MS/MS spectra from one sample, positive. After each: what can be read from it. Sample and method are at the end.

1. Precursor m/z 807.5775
strong (>30%): 415.2798 433.2923
medium (5-30%): 357.2800 [C24H37O2+] 416.2847 417.2903 434.2921
weak (<5%): 416.2360 449.2552 [C25H37O7+]
Result: The ion is C48H80NaO8+. Retention time: 5.6 min.

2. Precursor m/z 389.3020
strong (>30%): 107.0863 [C8H11+] 121.1043 133.1029 135.1181 [C10H15+] 147.1199 149.1336 [C11H17+] 161.1330 [C12H17+] 163.1496 175.1508 177.1285 [C12H17O+] 189.1288 [C13H17O+] 189.1679 201.1652 [C15H21+] 215.1812 [C16H23+] 371.2936 [C25H39O2+]
medium (5-30%): 109.1016 [C8H13+] 115.0779 159.1181 [C12H15+] 187.1461 [C14H19+] 207.1419 229.1970 372.2948
Result: The ion is C25H41O3+. Likely class: Steroids and steroid derivatives. Retention time: 6.4 min.
Ranked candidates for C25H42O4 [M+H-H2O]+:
Methyl Deoxycholate, COC(=O)CCC(C)C1CCC2C3CCC4CC(O)CCC4(C)C3CC(O)C12C 0.23
COC1CCC2(C)C(CCC3C2CC(O)C2(C)C(C(C)CCC(=O)O)CCC32)C1 0.03
other 0.74

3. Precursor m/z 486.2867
strong (>30%): 126.0257 175.1453 201.1629 [C15H21+] 283.2423 325.2524 450.2677 [C25H40NO4S+] 451.2636
medium (5-30%): 95.0888 135.1187 149.1312 [C11H17+] 161.1389 202.1714 215.1460 [C12H23OS+] 215.1799 [C16H23+] 225.1690 [C14H25S+] 227.1806 243.1808 274.1179 284.2405 [C17H34NS+] 307.2171 307.2430 326.2498
Result: Level 3: C25H43NO6S | [M+H]+ | O=C(CC(C)C1CCC2C3C(O)CC4CC(O)CCC4(C)C3CCC12C)NCCS(=O)(=O)O or isomer. Retention time: 4.3 min.

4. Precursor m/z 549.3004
strong (>30%): 424.2840 549.3024 [C28H46NaO9+ precursor]
medium (5-30%): 126.0221 208.1374 425.2891 427.2437 534.2487
weak (<5%): 147.1131 189.1279 [C13H17O+] 199.1434 217.1595 [C15H21O+] 312.1133 396.2742 423.2877 [C26H40NaO3+] 424.1575 425.2475 [C21H38NaO7+] 426.2952 472.2516 476.2637 496.2810 498.2278 516.2446
Result: The ion is C28H46NaO9+. Another ion of the same compound would help confirm this. Retention time: 3.8 min.

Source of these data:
Source given for the study: animalia
Instrument: maXis
Preparation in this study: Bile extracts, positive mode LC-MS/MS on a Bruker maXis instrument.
Material: bile
Method: positive mode LC-MS/MS, maXis
Study: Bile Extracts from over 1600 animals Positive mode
Tags: Bile Acids, Animals, Bile Salts
